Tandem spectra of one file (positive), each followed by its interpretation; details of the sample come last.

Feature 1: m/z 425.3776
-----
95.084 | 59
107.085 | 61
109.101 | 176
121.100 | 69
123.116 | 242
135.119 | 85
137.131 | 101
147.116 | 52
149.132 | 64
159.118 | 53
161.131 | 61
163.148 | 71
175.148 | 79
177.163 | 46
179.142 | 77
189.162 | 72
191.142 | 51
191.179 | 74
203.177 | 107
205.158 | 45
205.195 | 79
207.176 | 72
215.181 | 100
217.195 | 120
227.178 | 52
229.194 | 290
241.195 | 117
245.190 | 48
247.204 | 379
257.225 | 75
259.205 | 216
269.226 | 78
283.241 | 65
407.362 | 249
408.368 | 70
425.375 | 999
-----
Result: The ion is C30H49O+. Confidence 1.00. Retention 12.5 min.
Fragment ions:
- m/z 425.375 C30H49O+ precursor
- m/z 407.362 C30H47+ (H2O lost)
- m/z 283.241 C21H31+
- m/z 269.226 C20H29+
- m/z 259.205 C18H27O+
- m/z 257.225 C19H29+
- m/z 247.204 C17H27O+
- m/z 245.190 C17H25O+
- m/z 241.195 C18H25+
- m/z 229.194 C17H25+
- m/z 227.178 C17H23+
- m/z 217.195 C16H25+
- m/z 215.181 C16H23+
- m/z 207.176 C14H23O+
- m/z 205.195 C15H25+
- m/z 205.158 C14H21O+
- m/z 191.142 C13H19O+
- m/z 179.142 C12H19O+
- m/z 177.163 C13H21+
- m/z 175.148 C13H19+
- m/z 159.118 C12H15+
- m/z 147.116 C11H15+
- m/z 137.131 C10H17+
- m/z 109.101 C8H13+
- m/z 107.085 C8H11+
- m/z 95.084 C7H11+

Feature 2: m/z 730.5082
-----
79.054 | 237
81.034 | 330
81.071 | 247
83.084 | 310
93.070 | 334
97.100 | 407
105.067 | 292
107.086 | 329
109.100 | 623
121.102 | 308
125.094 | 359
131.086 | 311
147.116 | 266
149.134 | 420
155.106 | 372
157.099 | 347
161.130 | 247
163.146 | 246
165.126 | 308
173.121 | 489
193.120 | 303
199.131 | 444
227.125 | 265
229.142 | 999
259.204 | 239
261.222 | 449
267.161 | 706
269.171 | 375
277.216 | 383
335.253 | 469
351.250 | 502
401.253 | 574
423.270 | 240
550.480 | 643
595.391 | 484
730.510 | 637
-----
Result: The ion is C39H72NO11+. Confidence 0.97. Retention 12.5 min.
Fragment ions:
- m/z 730.510 C39H72NO11+ precursor
- m/z 550.480 C34H64NO4+
- m/z 423.270 C24H39O6+
- m/z 401.253 C21H37O7+
- m/z 351.250 C21H35O4+
- m/z 335.253 C21H35O3+
- m/z 277.216 C18H29O2+
- m/z 269.171 C15H25O4+
- m/z 261.222 C18H29O+
- m/z 259.204 C18H27O+
- m/z 229.142 C12H21O4+
- m/z 227.125 C12H19O4+
- m/z 199.131 C11H19O3+
- m/z 193.120 C12H17O2+
- m/z 165.126 C11H17O+
- m/z 155.106 C9H15O2+
- m/z 147.116 C11H15+
- m/z 131.086 C10H11+
- m/z 125.094 C8H13O+
- m/z 109.100 C8H13+
- m/z 107.086 C8H11+
- m/z 97.100 C7H13+
- m/z 93.070 C7H9+
- m/z 83.084 C6H11+
- m/z 81.071 C6H9+
- m/z 81.034 C5H5O+
- m/z 79.054 C6H7+

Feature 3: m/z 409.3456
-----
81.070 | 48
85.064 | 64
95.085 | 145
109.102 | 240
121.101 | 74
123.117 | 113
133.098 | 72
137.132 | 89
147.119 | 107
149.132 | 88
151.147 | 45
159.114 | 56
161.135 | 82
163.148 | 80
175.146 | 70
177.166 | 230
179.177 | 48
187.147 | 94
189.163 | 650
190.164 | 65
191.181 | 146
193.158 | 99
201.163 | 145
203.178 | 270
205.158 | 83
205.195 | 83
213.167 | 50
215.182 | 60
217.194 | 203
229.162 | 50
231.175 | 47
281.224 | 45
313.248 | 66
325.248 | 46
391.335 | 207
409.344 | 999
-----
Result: The ion is C29H45O+. May be an in-source fragment. Confidence 0.97. Retention 12.6 min.
Fragment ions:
- m/z 409.344 C29H45O+ precursor
- m/z 391.335 C29H43+ (H2O lost)
- m/z 281.224 C21H29+
- m/z 231.175 C16H23O+
- m/z 217.194 C16H25+
- m/z 205.195 C15H25+
- m/z 205.158 C14H21O+
- m/z 201.163 C15H21+
- m/z 193.158 C13H21O+
- m/z 187.147 C14H19+
- m/z 175.146 C13H19+
- m/z 151.147 C11H19+
- m/z 137.132 C10H17+
- m/z 109.102 C8H13+
- m/z 95.085 C7H11+
- m/z 85.064 C5H9O+
- m/z 81.070 C6H9+

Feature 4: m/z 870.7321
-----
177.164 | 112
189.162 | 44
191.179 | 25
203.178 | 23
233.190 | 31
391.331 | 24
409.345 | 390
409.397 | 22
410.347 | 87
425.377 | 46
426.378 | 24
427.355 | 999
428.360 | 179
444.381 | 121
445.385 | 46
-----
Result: Ion C58H96NO4+, likely [2M+NH4]+ of C29H46O2; structure open. This ion alone may not settle the call. Confidence 0.90. Retention 12.6 min.
Fragment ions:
- m/z 444.381 C29H50NO2+
- m/z 427.355 C29H47O2+
- m/z 425.377 C30H49O+
- m/z 409.345 C29H45O+
- m/z 177.164 C13H21+

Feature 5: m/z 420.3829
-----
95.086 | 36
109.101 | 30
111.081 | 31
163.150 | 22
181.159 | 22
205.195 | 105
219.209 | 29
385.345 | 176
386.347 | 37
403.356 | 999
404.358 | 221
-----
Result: The ion is C27H50NO2+. Confidence 1.00. Retention 12.6 min.
Fragment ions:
- m/z 403.356 C27H47O2+ (NH3 lost)
- m/z 385.345 C27H45O+ (H2O + NH3 lost)
- m/z 205.195 C15H25+

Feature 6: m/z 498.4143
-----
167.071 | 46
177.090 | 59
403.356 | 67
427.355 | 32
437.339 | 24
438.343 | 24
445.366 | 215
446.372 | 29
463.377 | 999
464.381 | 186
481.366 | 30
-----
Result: Ion C29H56NO5+, likely [M+NH4]+ of C29H52O5; structure open. Confidence 0.95. Retention 12.7 min.
Fragment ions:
- m/z 463.377 C29H51O4+ (H2O + NH3 lost)
- m/z 445.366 C29H49O3+ (2 H2O + NH3 lost)
- m/z 403.356 C27H47O2+ (C2H9NO3 lost)
- m/z 177.090 C11H13O2+
- m/z 167.071 C9H11O3+

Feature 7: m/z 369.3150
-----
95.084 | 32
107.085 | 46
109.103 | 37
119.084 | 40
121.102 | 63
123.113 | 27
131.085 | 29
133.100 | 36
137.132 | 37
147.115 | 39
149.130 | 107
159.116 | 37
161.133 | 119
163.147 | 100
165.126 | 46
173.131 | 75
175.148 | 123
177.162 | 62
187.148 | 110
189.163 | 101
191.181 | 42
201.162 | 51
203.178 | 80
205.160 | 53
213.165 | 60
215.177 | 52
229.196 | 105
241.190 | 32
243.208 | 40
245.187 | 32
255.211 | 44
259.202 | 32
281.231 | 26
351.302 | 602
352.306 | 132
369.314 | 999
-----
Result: The ion is C26H41O+. Confidence 1.00. Retention 12.7 min.
Fragment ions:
- m/z 369.314 C26H41O+ precursor
- m/z 351.302 C26H39+ (H2O lost)
- m/z 255.211 C19H27+
- m/z 245.187 C17H25O+
- m/z 243.208 C18H27+
- m/z 229.196 C17H25+
- m/z 215.177 C16H23+
- m/z 213.165 C16H21+
- m/z 205.160 C14H21O+
- m/z 201.162 C15H21+
- m/z 187.148 C14H19+
- m/z 177.162 C13H21+
- m/z 175.148 C13H19+
- m/z 173.131 C13H17+
- m/z 165.126 C11H17O+
- m/z 159.116 C12H15+
- m/z 147.115 C11H15+
- m/z 137.132 C10H17+
- m/z 133.100 C10H13+
- m/z 131.085 C10H11+
- m/z 119.084 C9H11+
- m/z 107.085 C8H11+
- m/z 95.084 C7H11+

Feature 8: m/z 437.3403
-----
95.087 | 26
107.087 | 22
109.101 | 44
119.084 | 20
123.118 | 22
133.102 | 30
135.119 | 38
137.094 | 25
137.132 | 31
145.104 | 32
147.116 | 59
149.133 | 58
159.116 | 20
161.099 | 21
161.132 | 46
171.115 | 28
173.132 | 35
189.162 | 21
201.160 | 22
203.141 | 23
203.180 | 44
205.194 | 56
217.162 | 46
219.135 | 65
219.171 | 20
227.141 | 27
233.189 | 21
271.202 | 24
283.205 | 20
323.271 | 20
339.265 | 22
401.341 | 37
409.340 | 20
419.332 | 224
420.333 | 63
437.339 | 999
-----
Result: Tentative composition C30H45O2+. Confidence 0.80. Retention 12.7 min.
Fragment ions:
- m/z 437.339 C30H45O2+ precursor
- m/z 419.332 C30H43O+ (H2O lost)
- m/z 339.265 C24H35O+ (C6H10O lost)
- m/z 323.271 C24H35+
- m/z 283.205 C20H27O+
- m/z 233.189 C16H25O+
- m/z 227.141 C16H19O+
- m/z 219.135 C14H19O2+
- m/z 205.194 C15H25+
- m/z 203.141 C14H19O+
- m/z 173.132 C13H17+
- m/z 171.115 C13H15+
- m/z 159.116 C12H15+
- m/z 147.116 C11H15+
- m/z 137.132 C10H17+
- m/z 137.094 C9H13O+
- m/z 133.102 C10H13+
- m/z 119.084 C9H11+
- m/z 109.101 C8H13+
- m/z 107.087 C8H11+
- m/z 95.087 C7H11+

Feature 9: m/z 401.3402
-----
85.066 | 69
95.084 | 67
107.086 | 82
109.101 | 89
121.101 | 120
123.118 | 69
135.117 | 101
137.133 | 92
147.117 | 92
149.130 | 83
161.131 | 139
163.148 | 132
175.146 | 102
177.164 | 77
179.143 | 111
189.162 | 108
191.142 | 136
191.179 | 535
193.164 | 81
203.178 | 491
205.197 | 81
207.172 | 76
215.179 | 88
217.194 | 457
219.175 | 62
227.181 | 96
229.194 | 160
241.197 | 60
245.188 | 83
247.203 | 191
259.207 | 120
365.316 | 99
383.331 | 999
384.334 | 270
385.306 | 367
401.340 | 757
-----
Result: The ion is C27H45O2+. Confidence 0.97. Retention 12.8 min.
Fragment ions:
- m/z 401.340 C27H45O2+ precursor
- m/z 385.306 C26H41O2+ (CH4 lost)
- m/z 383.331 C27H43O+ (H2O lost)
- m/z 365.316 C27H41+ (2 H2O lost)
- m/z 259.207 C18H27O+
- m/z 247.203 C17H27O+
- m/z 245.188 C17H25O+
- m/z 241.197 C18H25+
- m/z 229.194 C17H25+
- m/z 227.181 C17H23+
- m/z 219.175 C15H23O+
- m/z 217.194 C16H25+
- m/z 215.179 C16H23+
- m/z 207.172 C14H23O+
- m/z 191.142 C13H19O+
- m/z 179.143 C12H19O+
- m/z 177.164 C13H21+
- m/z 175.146 C13H19+
- m/z 147.117 C11H15+
- m/z 137.133 C10H17+
- m/z 109.101 C8H13+
- m/z 107.086 C8H11+
- m/z 95.084 C7H11+
- m/z 85.066 C5H9O+

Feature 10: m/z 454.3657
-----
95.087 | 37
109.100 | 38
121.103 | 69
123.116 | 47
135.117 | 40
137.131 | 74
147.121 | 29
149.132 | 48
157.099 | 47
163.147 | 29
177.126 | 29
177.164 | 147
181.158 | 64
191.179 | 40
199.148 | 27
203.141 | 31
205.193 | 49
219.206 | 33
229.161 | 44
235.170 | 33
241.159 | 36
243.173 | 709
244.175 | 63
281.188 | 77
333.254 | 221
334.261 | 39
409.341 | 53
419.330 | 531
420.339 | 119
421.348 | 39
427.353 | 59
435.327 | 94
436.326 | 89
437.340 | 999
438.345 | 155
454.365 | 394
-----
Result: Ion C30H48NO2+, likely [M+NH4]+ of C30H44O2; structure open. Confidence 0.92. Retention 12.9 min.
Fragment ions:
- m/z 454.365 C30H48NO2+ precursor
- m/z 437.340 C30H45O2+ (NH3 lost)
- m/z 427.353 C29H47O2+ (HCN lost)
- m/z 419.330 C30H43O+ (H2O + NH3 lost)
- m/z 409.341 C29H45O+ (CH3NO lost)
- m/z 281.188 C20H25O+
- m/z 243.173 C17H23O+
- m/z 229.161 C16H21O+
- m/z 205.193 C15H25+
- m/z 181.158 C12H21O+
- m/z 177.164 C13H21+
- m/z 137.131 C10H17+

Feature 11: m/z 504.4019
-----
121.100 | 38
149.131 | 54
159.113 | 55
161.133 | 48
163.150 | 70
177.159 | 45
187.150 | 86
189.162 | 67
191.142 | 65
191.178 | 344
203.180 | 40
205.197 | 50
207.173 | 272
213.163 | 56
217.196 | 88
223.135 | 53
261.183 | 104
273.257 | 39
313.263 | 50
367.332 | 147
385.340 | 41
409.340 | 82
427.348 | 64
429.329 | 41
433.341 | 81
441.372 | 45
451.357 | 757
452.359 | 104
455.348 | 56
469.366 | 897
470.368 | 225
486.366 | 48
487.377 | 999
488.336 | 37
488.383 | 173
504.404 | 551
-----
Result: Ion C31H54NO4+, likely [M+NH4]+ of C31H50O4; structure open. Confidence 0.94. Retention 13.0 min.
Fragment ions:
- m/z 504.404 C31H54NO4+ precursor
- m/z 487.377 C31H51O4+ (NH3 lost)
- m/z 469.366 C31H49O3+ (H2O + NH3 lost)
- m/z 455.348 C30H47O3+ (CH7NO lost)
- m/z 451.357 C31H47O2+ (2 H2O + NH3 lost)
- m/z 441.372 C30H49O2+ (CH5NO2 lost)
- m/z 433.341 C31H45O+ (H9NO3 lost)
- m/z 367.332 C27H43+
- m/z 261.183 C17H25O2+
- m/z 217.196 C16H25+
- m/z 213.163 C16H21+
- m/z 207.173 C14H23O+
- m/z 205.197 C15H25+
- m/z 191.142 C13H19O+

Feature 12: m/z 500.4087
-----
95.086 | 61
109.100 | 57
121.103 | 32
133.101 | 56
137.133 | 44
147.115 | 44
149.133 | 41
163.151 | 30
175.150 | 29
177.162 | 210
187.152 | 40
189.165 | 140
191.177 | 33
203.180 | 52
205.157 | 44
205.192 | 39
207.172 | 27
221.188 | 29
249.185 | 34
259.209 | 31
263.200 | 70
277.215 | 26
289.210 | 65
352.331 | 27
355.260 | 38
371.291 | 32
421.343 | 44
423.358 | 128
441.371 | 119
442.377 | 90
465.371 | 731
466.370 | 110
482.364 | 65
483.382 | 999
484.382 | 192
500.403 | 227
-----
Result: Ion C32H54NO3+, likely [M+NH4]+ of C32H50O3; structure open. Confidence 0.91. Retention 13.1 min.
Fragment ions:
- m/z 500.403 C32H54NO3+ precursor
- m/z 483.382 C32H51O3+ (NH3 lost)
- m/z 466.370 C31H48NO2+ (CH6O lost)
- m/z 465.371 C32H49O2+ (H2O + NH3 lost)
- m/z 441.371 C30H49O2+ (C2H5NO lost)
- m/z 423.358 C30H47O+ (C2H7NO2 lost)
- m/z 421.343 C30H45O+ (C2H9NO2 lost)
- m/z 263.200 C17H27O2+
- m/z 205.157 C14H21O+
- m/z 177.162 C13H21+
- m/z 137.133 C10H17+
- m/z 133.101 C10H13+
- m/z 109.100 C8H13+
- m/z 95.086 C7H11+

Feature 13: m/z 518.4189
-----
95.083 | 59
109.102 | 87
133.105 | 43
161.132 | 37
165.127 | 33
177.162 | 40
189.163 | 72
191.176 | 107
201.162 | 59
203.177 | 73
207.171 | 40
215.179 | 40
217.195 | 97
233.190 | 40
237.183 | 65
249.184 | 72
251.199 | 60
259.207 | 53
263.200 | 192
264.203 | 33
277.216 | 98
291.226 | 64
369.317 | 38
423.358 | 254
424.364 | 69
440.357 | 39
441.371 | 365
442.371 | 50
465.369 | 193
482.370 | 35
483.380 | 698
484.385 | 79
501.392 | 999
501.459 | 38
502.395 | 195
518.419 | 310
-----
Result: Ion C32H56NO4+, likely [M+NH4]+ of C32H52O4; structure open. Confidence 0.96. Retention 13.3 min.
Fragment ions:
- m/z 518.419 C32H56NO4+ precursor
- m/z 501.392 C32H53O4+ (NH3 lost)
- m/z 483.380 C32H51O3+ (H2O + NH3 lost)
- m/z 465.369 C32H49O2+ (2 H2O + NH3 lost)
- m/z 442.371 C29H48NO2+ (C3H8O2 lost)
- m/z 441.371 C30H49O2+ (C2H7NO2 lost)
- m/z 423.358 C30H47O+ (C2H9NO3 lost)
- m/z 277.216 C18H29O2+
- m/z 263.200 C17H27O2+
- m/z 259.207 C18H27O+
- m/z 251.199 C16H27O2+
- m/z 249.184 C16H25O2+
- m/z 237.183 C15H25O2+
- m/z 233.190 C16H25O+
- m/z 217.195 C16H25+
- m/z 201.162 C15H21+
- m/z 177.162 C13H21+
- m/z 109.102 C8H13+

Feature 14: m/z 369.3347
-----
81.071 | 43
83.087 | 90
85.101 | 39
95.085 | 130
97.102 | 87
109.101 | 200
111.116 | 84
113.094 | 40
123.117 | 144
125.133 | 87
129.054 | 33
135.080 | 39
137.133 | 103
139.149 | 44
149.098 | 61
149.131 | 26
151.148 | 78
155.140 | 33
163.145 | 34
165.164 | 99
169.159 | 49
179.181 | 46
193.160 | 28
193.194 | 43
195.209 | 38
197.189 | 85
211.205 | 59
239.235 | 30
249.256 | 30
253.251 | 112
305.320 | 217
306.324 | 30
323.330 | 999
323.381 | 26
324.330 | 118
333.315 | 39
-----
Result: Tentative composition C23H45O3+. Confidence 0.72. Retention 13.4 min.
Fragment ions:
- m/z 323.330 C22H43O+ (CH2O2 lost)
- m/z 305.320 C22H41+ (CH2O2 + H2O lost)
- m/z 253.251 C17H33O+
- m/z 211.205 C14H27O+
- m/z 197.189 C13H25O+
- m/z 193.194 C14H25+
- m/z 179.181 C13H23+
- m/z 169.159 C11H21O+
- m/z 165.164 C12H21+
- m/z 151.148 C11H19+
- m/z 139.149 C10H19+
- m/z 137.133 C10H17+
- m/z 125.133 C9H17+
- m/z 113.094 C7H13O+
- m/z 111.116 C8H15+
- m/z 109.101 C8H13+
- m/z 97.102 C7H13+
- m/z 95.085 C7H11+
- m/z 83.087 C6H11+
- m/z 81.071 C6H9+

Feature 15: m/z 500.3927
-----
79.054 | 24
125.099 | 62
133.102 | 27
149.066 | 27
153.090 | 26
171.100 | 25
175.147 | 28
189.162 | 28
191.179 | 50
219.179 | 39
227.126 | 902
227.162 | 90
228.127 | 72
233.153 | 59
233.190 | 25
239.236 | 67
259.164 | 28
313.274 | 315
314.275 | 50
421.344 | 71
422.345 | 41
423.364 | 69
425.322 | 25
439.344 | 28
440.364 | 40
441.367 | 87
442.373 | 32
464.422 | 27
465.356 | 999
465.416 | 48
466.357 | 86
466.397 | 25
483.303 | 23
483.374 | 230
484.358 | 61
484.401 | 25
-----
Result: Ion C28H54NO6+, likely [M+NH4]+ of C28H50O6; structure open. Class: Glycerolipids. Confidence 0.92. Retention 13.4 min.
Fragment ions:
- m/z 484.358 C27H50NO6+ (CH4 lost)
- m/z 465.356 C28H49O5+ (H2O + NH3 lost)
- m/z 422.345 C22H48NO6+ (C6H6 lost)
- m/z 313.274 C19H37O3+
- m/z 239.236 C16H31O+
- m/z 233.153 C15H21O2+
- m/z 227.162 C13H23O3+
- m/z 227.126 C12H19O4+

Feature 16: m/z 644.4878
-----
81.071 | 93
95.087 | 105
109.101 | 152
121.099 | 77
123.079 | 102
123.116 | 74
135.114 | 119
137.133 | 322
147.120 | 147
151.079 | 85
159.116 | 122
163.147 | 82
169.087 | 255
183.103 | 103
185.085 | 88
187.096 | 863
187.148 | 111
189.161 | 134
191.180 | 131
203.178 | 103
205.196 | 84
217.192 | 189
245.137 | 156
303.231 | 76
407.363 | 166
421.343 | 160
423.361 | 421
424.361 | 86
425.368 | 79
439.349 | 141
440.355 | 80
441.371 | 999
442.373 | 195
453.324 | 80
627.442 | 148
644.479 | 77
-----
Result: Ion C39H66NO6+, likely [M+NH4]+ of C39H62O6; structure open. Class: Prenol lipids. Confidence 0.94. Retention 13.5 min.
Fragment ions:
- m/z 644.479 C39H66NO6+ precursor
- m/z 453.324 C26H45O6+
- m/z 441.371 C30H49O2+
- m/z 440.355 C29H46NO2+
- m/z 424.361 C29H46NO+
- m/z 423.361 C30H47O+
- m/z 421.343 C30H45O+
- m/z 407.363 C30H47+
- m/z 303.231 C20H31O2+
- m/z 245.137 C12H21O5+
- m/z 217.192 C16H25+
- m/z 205.196 C15H25+
- m/z 187.148 C14H19+
- m/z 187.096 C9H15O4+
- m/z 183.103 C10H15O3+
- m/z 169.087 C9H13O3+
- m/z 159.116 C12H15+
- m/z 137.133 C10H17+
- m/z 123.079 C8H11O+
- m/z 109.101 C8H13+
- m/z 95.087 C7H11+
- m/z 81.071 C6H9+

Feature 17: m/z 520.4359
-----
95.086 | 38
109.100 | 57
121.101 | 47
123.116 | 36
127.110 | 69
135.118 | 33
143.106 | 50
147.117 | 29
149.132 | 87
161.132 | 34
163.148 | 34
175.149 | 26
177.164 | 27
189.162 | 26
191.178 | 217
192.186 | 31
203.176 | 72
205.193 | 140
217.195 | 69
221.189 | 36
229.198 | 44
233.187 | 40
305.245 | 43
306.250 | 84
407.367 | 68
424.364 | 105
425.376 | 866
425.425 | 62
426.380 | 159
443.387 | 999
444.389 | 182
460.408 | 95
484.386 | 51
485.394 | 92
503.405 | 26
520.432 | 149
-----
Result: Ion C32H58NO4+, likely [M+NH4]+ of C32H54O4; structure open. Class: Prenol lipids. Confidence 0.97. Retention 13.5 min.
Fragment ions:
- m/z 520.432 C32H58NO4+ precursor
- m/z 485.394 C32H53O3+ (H2O + NH3 lost)
- m/z 443.387 C30H51O2+ (C2H7NO2 lost)
- m/z 425.376 C30H49O+ (C2H9NO3 lost)
- m/z 407.367 C30H47+
- m/z 305.245 C20H33O2+
- m/z 233.187 C16H25O+
- m/z 217.195 C16H25+
- m/z 205.193 C15H25+
- m/z 143.106 C8H15O2+
- m/z 127.110 C8H15O+
- m/z 109.100 C8H13+

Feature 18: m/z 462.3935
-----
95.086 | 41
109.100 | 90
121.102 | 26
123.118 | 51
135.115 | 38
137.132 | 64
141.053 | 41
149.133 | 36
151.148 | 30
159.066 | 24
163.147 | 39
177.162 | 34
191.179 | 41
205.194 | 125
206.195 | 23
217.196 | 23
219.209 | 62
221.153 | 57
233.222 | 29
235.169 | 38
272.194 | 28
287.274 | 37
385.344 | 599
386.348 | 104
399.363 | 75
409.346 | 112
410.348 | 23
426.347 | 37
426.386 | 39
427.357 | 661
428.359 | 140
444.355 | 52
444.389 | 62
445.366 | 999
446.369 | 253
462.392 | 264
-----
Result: The ion is C29H52NO3+. Confidence 0.99. Retention 13.5 min.
Fragment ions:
- m/z 462.392 C29H52NO3+ precursor
- m/z 445.366 C29H49O3+ (NH3 lost)
- m/z 427.357 C29H47O2+ (H2O + NH3 lost)
- m/z 409.346 C29H45O+ (2 H2O + NH3 lost)
- m/z 399.363 C28H47O+ (CH5NO2 lost)
- m/z 385.344 C27H45O+ (C2H7NO2 lost)
- m/z 221.153 C14H21O2+
- m/z 219.209 C16H27+
- m/z 205.194 C15H25+
- m/z 141.053 C7H9O3+
- m/z 137.132 C10H17+
- m/z 109.100 C8H13+
- m/z 95.086 C7H11+

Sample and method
Source given for the study: eudicotyledons
MS platform: Maxis II q-TOF
Preparation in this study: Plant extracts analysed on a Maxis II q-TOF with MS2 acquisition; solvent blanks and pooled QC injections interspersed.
Study: Various plant parts
Accession: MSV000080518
